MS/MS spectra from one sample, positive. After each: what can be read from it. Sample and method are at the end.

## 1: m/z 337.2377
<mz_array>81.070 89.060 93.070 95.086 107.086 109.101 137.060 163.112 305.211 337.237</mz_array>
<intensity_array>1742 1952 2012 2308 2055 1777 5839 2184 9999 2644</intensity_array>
<annotation>"C6H9+" "" "C7H9+" "C7H11+" "C8H11+" "C8H13+" "C8H9O2+" "C11H15O+ (C9H18O3 lost)" "C19H29O3+ (CH4O lost)" "C20H33O4+ precursor"</annotation>
-> Ion formula C20H33O4+; adduct and structure open. Retention time: 10.5 min.

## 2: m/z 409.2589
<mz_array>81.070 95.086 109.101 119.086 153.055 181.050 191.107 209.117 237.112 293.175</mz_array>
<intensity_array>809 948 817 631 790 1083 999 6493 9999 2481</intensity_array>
<annotation>"C6H9+" "C7H11+" "C8H13+" "C9H11+" "C8H9O3+" "C9H9O4+" "C12H15O2+" "C12H17O3+" "C13H17O4+ (C10H20O2 lost)" "C17H25O4+ (C6H12O2 lost)"</annotation>
-> Tentative composition C23H37O6+. Retention time: 10.5 min.

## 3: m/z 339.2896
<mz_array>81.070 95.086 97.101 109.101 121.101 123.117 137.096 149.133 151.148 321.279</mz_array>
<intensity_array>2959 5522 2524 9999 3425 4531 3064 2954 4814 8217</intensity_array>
<annotation>"C6H9+" "C7H11+" "C7H13+" "C8H13+" "C9H13+" "C9H15+" "C9H13O+" "C11H17+ (C10H22O3 lost)" "C11H19+ (C10H20O3 lost)" "C21H37O2+ (H2O lost)"</annotation>
-> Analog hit: FA 18:2 | [M+H]+ | delta +58.0419 | +C3H6O. Formula C21H38O3, [M+H]+. The scaffold is a hypothesis. Retention time: 10.8 min.

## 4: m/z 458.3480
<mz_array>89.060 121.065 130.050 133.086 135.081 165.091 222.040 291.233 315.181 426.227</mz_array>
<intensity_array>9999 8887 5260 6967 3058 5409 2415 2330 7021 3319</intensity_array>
<annotation>"" "C8H9O+" "" "" "C9H11O+" "C10H13O2+" "" "" "C16H27O6+ (C9H21N lost)" ""</annotation>
-> Ion formula C25H48NO6+; adduct and structure open. Retention time: 10.8 min.

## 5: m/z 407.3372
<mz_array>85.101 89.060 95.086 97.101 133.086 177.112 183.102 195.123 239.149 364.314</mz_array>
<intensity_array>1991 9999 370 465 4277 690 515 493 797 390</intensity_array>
<annotation>"C6H13+" "" "" "C7H13+" "" "" "" "C8H19O5+" "C10H23O6+ (C12H24 lost)" ""</annotation>
-> Formula C22H46O6, ion [M+H]+. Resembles Laureth-5 (CCCCCCCCCCCCOCCOCCOCCOCCOCCO) but not peak for peak; possibly an isomer. Chain isomers are possible. Retention time: 10.9 min.

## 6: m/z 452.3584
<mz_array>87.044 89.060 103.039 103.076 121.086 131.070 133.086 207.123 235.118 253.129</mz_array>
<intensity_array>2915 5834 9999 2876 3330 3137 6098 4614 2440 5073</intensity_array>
<annotation>"C4H7O2+" "C4H9O2+" "C4H7O3+" "C5H11O2+" "C5H13O3+" "C6H11O3+" "C6H13O3+" "C9H19O5+" "C10H19O6+" "C10H21O7+ (C13H29N lost)"</annotation>
-> Likely formula C23H46O7 ([M+NH4]+, ion C23H50NO7+). Retention time: 10.9 min.

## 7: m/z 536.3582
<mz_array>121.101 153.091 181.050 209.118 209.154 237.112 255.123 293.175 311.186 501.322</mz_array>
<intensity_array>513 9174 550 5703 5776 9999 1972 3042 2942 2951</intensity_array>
<annotation>"C9H13+" "C9H13O2+" "C9H9O4+" "C12H17O3+" "C13H21O2+" "C13H17O4+" "C13H19O5+" "C17H25O4+" "C17H27O5+" "C30H45O6+ (H2O + NH3 lost)"</annotation>
-> Tentative composition C30H50NO7+. Retention time: 11.0 min.

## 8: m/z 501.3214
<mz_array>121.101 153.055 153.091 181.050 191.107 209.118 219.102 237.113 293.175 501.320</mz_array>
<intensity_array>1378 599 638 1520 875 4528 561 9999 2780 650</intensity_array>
<annotation>"C9H13+" "C8H9O3+" "C9H13O2+" "C9H9O4+" "C12H15O2+" "C12H17O3+" "C13H15O3+" "C13H17O4+" "C17H25O4+" "C30H45O6+ precursor"</annotation>
-> Ion formula C30H45O6+; adduct and structure open. Co-elutes with scan 7, which gives this ion as a fragment: possibly formed in the source. Retention time: 11.0 min.

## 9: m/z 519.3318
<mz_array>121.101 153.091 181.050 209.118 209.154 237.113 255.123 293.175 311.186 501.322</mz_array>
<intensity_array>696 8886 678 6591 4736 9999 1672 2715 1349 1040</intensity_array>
<annotation>"C9H13+" "C9H13O2+" "C9H9O4+" "C12H17O3+" "C13H21O2+" "C13H17O4+" "C13H19O5+" "C17H25O4+" "C17H27O5+" "C30H45O6+ (H2O lost)"</annotation>
-> Likely formula C30H46O7 ([M+H]+, ion C30H47O7+). Retention time: 11.0 min.

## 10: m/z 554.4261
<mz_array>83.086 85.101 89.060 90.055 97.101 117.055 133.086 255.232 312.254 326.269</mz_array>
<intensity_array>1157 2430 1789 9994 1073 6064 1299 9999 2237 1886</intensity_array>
<annotation>"C6H11+" "C6H13+" "C4H9O2+" "" "C7H13+" "C5H9O3+" "C6H13O3+" "C16H31O2+" "" ""</annotation>
-> Ion formula C28H60NO9+; adduct and structure open. Retention time: 11.1 min.

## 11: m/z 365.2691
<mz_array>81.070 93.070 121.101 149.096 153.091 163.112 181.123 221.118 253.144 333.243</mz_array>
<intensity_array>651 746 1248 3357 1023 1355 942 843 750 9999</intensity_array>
<annotation>"C6H9+" "C7H9+" "C9H13+" "C10H13O+" "C9H13O2+" "C11H15O+" "C11H17O2+ (C11H20O2 lost)" "C13H17O3+ (C9H20O lost)" "C14H21O4+ (C8H16 lost)" "C21H33O3+ (CH4O lost)"</annotation>
-> Ion formula C22H37O4+; adduct and structure open. Retention time: 11.1 min.

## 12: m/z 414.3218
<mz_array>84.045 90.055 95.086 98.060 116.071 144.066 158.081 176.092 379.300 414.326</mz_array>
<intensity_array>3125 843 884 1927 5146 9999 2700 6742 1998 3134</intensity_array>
<annotation>"C4H6NO+" "C3H8NO2+" "C7H11+" "C5H8NO+" "C5H10NO2+" "C6H10NO3+" "C7H12NO3+" "C7H14NO4+" "" "C23H44NO5+ precursor"</annotation>
-> Likely formula C23H43NO5 ([M+H]+, ion C23H44NO5+). Likely class: Carboxylic acids and derivatives. Retention time: 11.3 min.
Ranked candidates for C23H43NO5 [M+H]+: dimethyl 2-(hexadecanoylamino)pentanedioate, CCCCCCCCCCCCCCCC(=O)NC(CCC(=O)OC)C(=O)OC 0.30 | not listed 0.70

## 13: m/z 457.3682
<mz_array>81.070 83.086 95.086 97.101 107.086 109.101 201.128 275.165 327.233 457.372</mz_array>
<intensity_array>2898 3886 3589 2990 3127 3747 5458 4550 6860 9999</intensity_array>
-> No annotation. Retention time: 11.4 min.

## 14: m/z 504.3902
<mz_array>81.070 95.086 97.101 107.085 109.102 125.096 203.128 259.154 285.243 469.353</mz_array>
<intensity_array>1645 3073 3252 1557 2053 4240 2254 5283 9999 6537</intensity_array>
<annotation>"C6H9+" "C7H11+" "C7H13+" "C8H11+" "C8H13+" "C8H13O+" "C10H19O4+" "C13H23O5+" "C17H33O3+" "C27H49O6+ (H2O + NH3 lost)"</annotation>
-> Tentative composition C27H54NO7+. Retention time: 11.5 min.

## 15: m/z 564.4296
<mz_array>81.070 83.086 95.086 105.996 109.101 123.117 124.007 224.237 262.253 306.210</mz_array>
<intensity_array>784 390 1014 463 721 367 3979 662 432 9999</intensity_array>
<annotation>"C6H9+" "" "C7H11+" "C2H4NO2S+" "C8H13+" "" "C2H6NO3S+" "C15H30N+" "C18H32N+" "C15H32NO3S+"</annotation>
-> Ion formula C30H62NO6S+; adduct and structure open. Likely class: Fatty Acyls. Retention time: 11.8 min.

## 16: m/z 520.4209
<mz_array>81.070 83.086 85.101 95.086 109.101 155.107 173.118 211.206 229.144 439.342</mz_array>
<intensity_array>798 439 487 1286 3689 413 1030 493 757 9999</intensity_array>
<annotation>"C6H9+" "C6H11+" "C6H13+" "C7H11+" "C8H13+" "C9H15O2+" "C9H17O3+" "C14H27O+" "C12H21O4+" "C26H47O5+ (C2H11NO2 lost)"</annotation>
-> Likely formula C28H54O7 ([M+NH4]+, ion C28H58NO7+). Retention time: 11.8 min.

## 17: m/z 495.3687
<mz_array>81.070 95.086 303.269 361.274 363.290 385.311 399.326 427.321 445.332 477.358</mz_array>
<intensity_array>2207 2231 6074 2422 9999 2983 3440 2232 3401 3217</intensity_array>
<annotation>"C6H9+" "C7H11+" "C21H35O+ (C8H16O5 lost)" "C23H37O3+ (C6H14O3 lost)" "C23H39O3+ (C6H12O3 lost)" "C26H41O2+ (C3H10O4 lost)" "C27H43O2+ (C2H8O4 lost)" "C28H43O3+ (CH8O3 lost)" "C28H45O4+ (CH6O2 lost)" "C29H49O5+ (H2O lost)"</annotation>
-> Likely formula C29H50O6 ([M+H]+, ion C29H51O6+). Retention time: 11.9 min.

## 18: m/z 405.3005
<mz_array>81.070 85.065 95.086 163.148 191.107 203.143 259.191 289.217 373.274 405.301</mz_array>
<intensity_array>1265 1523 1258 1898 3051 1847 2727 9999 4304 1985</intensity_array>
<annotation>"C6H9+" "C5H9O+" "C7H11+" "C12H19+" "C12H15O2+" "C14H19O+" "C14H27O4+ (C11H14 lost)" "C19H29O2+ (C6H12O2 lost)" "C24H37O3+ (CH4O lost)" "C25H41O4+ precursor"</annotation>
-> Ion formula C25H41O4+; adduct and structure open. Retention time: 11.9 min.

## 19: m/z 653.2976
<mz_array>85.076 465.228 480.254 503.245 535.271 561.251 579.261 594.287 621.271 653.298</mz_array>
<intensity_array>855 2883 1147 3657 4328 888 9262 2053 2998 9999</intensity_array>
<annotation>"C4H9N2+" "" "C32H34NO3+ (C5H7N3O4 lost)" "" "" "C34H33N4O4+ (C3H8O3 lost)" "C34H35N4O5+ (C3H6O2 lost)" "" "C36H37N4O6+ (CH4O lost)" "C37H41N4O7+ precursor"</annotation>
-> Likely formula C37H40N4O7 ([M+H]+, ion C37H41N4O7+). Retention time: 12.0 min.
Ranked candidates for C37H40N4O7 [M+H]+: C=Cc1c(C)c2cc3nc(c4c5nc(cc6[nH]c(cc1[nH]2)c(C)c6CC)C(C)=C5C(=O)OC4(OC)C(=O)OC)C(CCC(=O)OC)C3C 0.30 | C=Cc1c2[nH]c(c1C)C=C1N=C(C(=C(O)C(=O)OC)C3=NC(=CC4=NC(=C2)C(C)=C4CC)C(C)=C3C(=O)OC)C(CCC(=O)OC)C1C 0.24 | CCC1=C(C=O)c2cc3[nH]c(cc4nc(c5c6[nH]c(cc1n2)c(C)c6C(=O)C5(OC)C(=O)OC)C(CCC(=O)OC)C4C)c(C)c3CC (in silico) 0.03 | not listed 0.43

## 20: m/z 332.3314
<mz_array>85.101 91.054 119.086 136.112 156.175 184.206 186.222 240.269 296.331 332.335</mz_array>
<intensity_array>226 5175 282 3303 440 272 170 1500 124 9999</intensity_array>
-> Unknown. Retention time: 12.2 min.

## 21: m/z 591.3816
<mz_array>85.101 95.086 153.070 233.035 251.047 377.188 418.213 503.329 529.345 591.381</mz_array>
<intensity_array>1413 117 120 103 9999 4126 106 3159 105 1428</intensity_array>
<annotation>"C6H13+" "" "" "" "C12H12O4P+" "C21H30O4P+" "" "C30H48O4P+ (C4H8O2 lost)" "" "C34H56O6P+ precursor"</annotation>
-> Ion C34H56O6P+; neutral C34H55O6P, RDBE 8; structure open. Retention time: 12.2 min.

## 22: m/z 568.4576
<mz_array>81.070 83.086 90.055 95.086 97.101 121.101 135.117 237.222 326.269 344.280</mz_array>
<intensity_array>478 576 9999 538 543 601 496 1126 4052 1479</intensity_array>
<annotation>"C6H9+" "C6H11+" "C3H8NO2+" "C7H11+" "C7H13+" "C9H13+" "C10H15+" "C16H29O+" "C19H36NO3+" "C19H38NO4+"</annotation>
-> Tentative composition C33H62NO6+. Retention time: 12.4 min.

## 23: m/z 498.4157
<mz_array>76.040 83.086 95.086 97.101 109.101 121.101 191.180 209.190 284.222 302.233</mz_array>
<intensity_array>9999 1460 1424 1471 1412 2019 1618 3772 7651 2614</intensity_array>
<annotation>"C2H6NO2+" "C6H11+" "C7H11+" "C7H13+" "C8H13+" "C9H13+" "C14H23+" "C14H25O+" "C16H30NO3+" "C16H32NO4+ (C13H24O lost)"</annotation>
-> Ion formula C29H56NO5+; adduct and structure open. Retention time: 12.5 min.

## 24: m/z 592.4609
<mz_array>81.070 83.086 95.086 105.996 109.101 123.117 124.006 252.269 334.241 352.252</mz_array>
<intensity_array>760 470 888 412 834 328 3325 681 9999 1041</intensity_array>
<annotation>"C6H9+" "C6H11+" "C7H11+" "C2H4NO2S+" "C8H13+" "" "C2H6NO3S+" "C17H34N+" "C17H36NO3S+" "C17H38NO4S+"</annotation>
-> Likely formula C32H65NO6S ([M+H]+, ion C32H66NO6S+). Retention time: 12.5 min.
Ranked candidates for C32H65NO6S [M+H]+: CC(C)CCCCCCCCCCCC(O)C(CS(=O)(=O)O)NC(=O)C(O)CCCCCCCCCCC(C)C 0.12 | CCCCCCCCCCCCCCC(O)C(CS(=O)(=O)O)NC(=O)C(O)CCCCCCCCCCCCC 0.03 | not listed 0.85

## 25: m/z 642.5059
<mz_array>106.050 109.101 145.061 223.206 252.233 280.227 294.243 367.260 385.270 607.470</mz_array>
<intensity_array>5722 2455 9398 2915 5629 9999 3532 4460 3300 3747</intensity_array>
<annotation>"C3H8NO3+" "C8H13+" "C5H9N2O3+" "C15H27O+" "C16H30NO+" "C17H30NO2+" "C18H32NO2+" "C20H35N2O4+" "C20H37N2O5+" "C35H63N2O6+ (H2O + NH3 lost)"</annotation>
-> Ion formula C35H68N3O7+; adduct and structure open. Another ion of the same compound would help confirm this. Retention time: 12.6 min.

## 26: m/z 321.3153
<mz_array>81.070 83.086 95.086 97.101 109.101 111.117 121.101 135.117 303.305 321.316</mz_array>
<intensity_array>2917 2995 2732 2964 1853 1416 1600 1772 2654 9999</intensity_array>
<annotation>"C6H9+" "C6H11+" "C7H11+" "C7H13+" "C8H13+" "C8H15+" "C9H13+" "C10H15+ (C12H26O lost)" "C22H39+ (H2O lost)" "C22H41O+ precursor"</annotation>
-> Ion formula C22H41O+; adduct and structure open. May be an in-source fragment. Retention time: 12.6 min.

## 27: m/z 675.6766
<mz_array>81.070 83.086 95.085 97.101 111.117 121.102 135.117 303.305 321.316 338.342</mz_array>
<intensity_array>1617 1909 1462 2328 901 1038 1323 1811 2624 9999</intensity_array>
<annotation>"C6H9+" "C6H11+" "C7H11+" "C7H13+" "C8H15+" "C9H13+" "C10H15+" "C22H39+" "C22H41O+" "C22H44NO+"</annotation>
-> Ion formula C44H87N2O2+; adduct and structure open. Retention time: 12.6 min.

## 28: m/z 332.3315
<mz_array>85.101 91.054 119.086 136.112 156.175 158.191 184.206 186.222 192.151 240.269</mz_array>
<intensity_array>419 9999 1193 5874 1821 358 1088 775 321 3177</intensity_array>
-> Not annotated. Retention time: 12.9 min.

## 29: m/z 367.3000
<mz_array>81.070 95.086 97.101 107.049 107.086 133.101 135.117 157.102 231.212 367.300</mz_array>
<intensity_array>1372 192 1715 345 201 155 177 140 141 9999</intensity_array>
<annotation>"C6H9+" "C7H11+" "C7H13+" "C7H7O+" "C8H11+" "C10H13+" "C10H15+" "C12H13+" "C17H27+ (C9H12O lost)" "C26H39O+ precursor"</annotation>
-> Ion formula C26H39O+; adduct and structure open. Retention time: 12.9 min.

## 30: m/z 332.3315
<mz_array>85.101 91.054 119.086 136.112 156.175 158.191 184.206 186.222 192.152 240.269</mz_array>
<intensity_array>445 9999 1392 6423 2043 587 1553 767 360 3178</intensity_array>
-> Unknown. Retention time: 13.0 min.

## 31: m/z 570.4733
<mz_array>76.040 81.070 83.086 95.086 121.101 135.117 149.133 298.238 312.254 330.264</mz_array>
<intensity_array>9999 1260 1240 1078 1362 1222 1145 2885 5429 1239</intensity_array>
<annotation>"C2H6NO2+" "C6H9+" "C6H11+" "C7H11+" "C9H13+" "C10H15+" "C11H17+" "C17H32NO3+" "C18H34NO3+" "C18H36NO4+"</annotation>
-> Tentative composition C33H64NO6+. Retention time: 13.1 min.

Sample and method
Source given for the study: environmental samples
Instrument: Q Exactive
This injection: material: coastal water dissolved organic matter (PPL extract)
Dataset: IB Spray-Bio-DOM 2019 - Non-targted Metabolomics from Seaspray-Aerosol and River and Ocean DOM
